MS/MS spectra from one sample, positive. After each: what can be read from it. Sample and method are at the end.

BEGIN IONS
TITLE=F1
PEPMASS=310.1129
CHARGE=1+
60.045 23 C2H6NO+
68.049 19 C4H6N+
84.044 16 C4H6NO+
112.039 25 C5H6NO2+ (loss of C6H14O7)
121.028 85 C7H5O2+ (loss of C4H15NO7)
150.055 16 C8H8NO2+ (loss of C3H12O7)
167.034 38 C8H7O4+ (loss of C3H13NO5)
172.060 16 C7H10NO4+ (loss of C4H10O5)
196.060 18 C9H10NO4+ (loss of C2H10O5)
197.045 37 C9H9O5+ (loss of C2H11NO4)
215.055 16 C9H11O6+ (loss of C2H9NO3)
232.081 16 C9H14NO6+ (loss of C2H6O3)
274.092 100 C11H16NO7+ (loss of 2 H2O)
292.103 25 C11H18NO8+ (loss of H2O)
END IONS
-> [M+H]+, C11H19NO9, CC(O)=NC1C(O)CC(O)(C(=O)O)OC1C(O)C(O)CO, N-acetylneuraminate [level 2] Alternative with the same formula: Aceneuramic acid (CC(=O)NC(C(O)CC(=O)C(=O)O)C(O)C(O)C(O)CO). Belongs to Organic oxygen compounds / Organooxygen compounds. RT 136 s.

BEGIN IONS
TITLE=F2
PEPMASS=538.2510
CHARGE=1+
69.070 5 C5H9+
86.096 61 C5H12N+
91.054 5 C7H7+
119.049 7 C8H7O+
136.076 100 C8H10NO+
193.097 57 C10H13N2O2+
201.123 20 C9H17N2O3+
203.139 6 C9H19N2O3+
221.092 15 C11H13N2O3+
229.119 6 C10H17N2O4+
257.018 4
336.118 46 C15H18N3O6+
421.208 10 C20H29N4O6+ (loss of C4H7NO3)
449.199 5
END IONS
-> C24H36N5O9+; most likely C24H35N5O9 as [M+H]+. No structure assigned. Likely class: Polypeptides. RT 220 s.
Candidates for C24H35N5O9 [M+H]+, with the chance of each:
- CCC(C)C(NC(=O)C(CC(=O)O)NC(=O)C(Cc1ccc(O)cc1)NC(=O)CN)C(=O)NC(C)C(=O)O (in silico), p=0.14
- not listed, p=0.86

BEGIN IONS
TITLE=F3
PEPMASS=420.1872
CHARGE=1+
70.065 7 C4H8N+
71.086 6 C5H11+
74.060 20 C3H8NO+
84.081 12 C5H10N+
130.065 7 C9H8N+
132.081 23 C9H10N+
144.081 18 C10H10N+
159.092 100 C10H11N2+
170.060 7 C11H8NO+
187.087 11 C11H11N2O+
216.113 6 C12H14N3O+
245.091 24 C13H13N2O3+ (loss of C6H13N3O3)
262.118 31 C13H16N3O3+ (loss of C6H10N2O3)
345.155 13 C17H21N4O4+ (loss of C2H5NO2)
END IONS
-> C19H26N5O6+; most likely C19H25N5O6 as [M+H]+. No structure assigned. Likely class: Polypeptides. RT 205 s.
Candidates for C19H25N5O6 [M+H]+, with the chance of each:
- CC(O)C(N)C(=O)NCC(=O)NC(Cc1c[nH]c2ccccc12)C(=O)NCC(=O)O (in silico), p=0.08
- CC(O)C(NC(=O)CN)C(=O)NC(Cc1c[nH]c2ccccc12)C(=O)NCC(=O)O (in silico), p=0.03
- not listed, p=0.89

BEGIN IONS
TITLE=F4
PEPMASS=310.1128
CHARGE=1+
60.045 25 C2H6NO+
68.050 24 C4H6N+
70.065 29
84.044 30 C4H6NO+
112.039 22 C5H6NO2+ (loss of C6H14O7)
121.028 90 C7H5O2+ (loss of C4H15NO7)
130.050 25 C5H8NO3+ (loss of C6H12O6)
151.039 19 C8H7O3+ (loss of C3H13NO6)
167.034 44 C8H7O4+ (loss of C3H13NO5)
196.060 17 C9H10NO4+ (loss of C2H10O5)
197.044 35 C9H9O5+ (loss of C2H11NO4)
232.082 26 C9H14NO6+ (loss of C2H6O3)
274.092 100 C11H16NO7+ (loss of 2 H2O)
292.102 21 C11H18NO8+ (loss of H2O)
END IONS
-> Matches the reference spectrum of N-acetylneuraminate. Formula C11H19NO9, ion [M+H]+, structure CC(O)=NC1C(O)CC(O)(C(=O)O)OC1C(O)C(O)CO. The spectrum does not separate it from Aceneuramic acid (CC(=O)NC(C(O)CC(=O)C(=O)O)C(O)C(O)C(O)CO). Belongs to Organooxygen compounds. RT 94 s.

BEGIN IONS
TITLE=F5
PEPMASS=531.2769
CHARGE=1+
72.081 40 C4H10N+
86.096 48 C5H12N+
88.039 8 C3H6NO2+
129.102 39 C6H13N2O+
141.102 8 C7H13N2O+
147.076 15 C5H11N2O3+
156.102 11 C8H14NO2+
157.097 7 C7H13N2O2+
201.123 100 C9H17N2O3+
229.118 34 C10H17N2O4+
286.139 40 C12H20N3O5+
357.212 13
385.207 21 C17H29N4O6+ (loss of C5H10N2O3)
456.243 9
END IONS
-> C22H39N6O9+; most likely C22H38N6O9 as [M+H]+. No structure assigned. Likely class: Polypeptides. RT 214 s.

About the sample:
Source: Mus musculus
Acquired on: Q Exactive
Study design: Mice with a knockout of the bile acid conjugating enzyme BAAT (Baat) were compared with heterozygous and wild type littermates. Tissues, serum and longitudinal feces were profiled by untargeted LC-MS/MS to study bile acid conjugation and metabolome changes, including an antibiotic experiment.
Sample metadata: material: gallbladder; extract: 70% methanol
Data set: BAAT knockout mouse metabolome
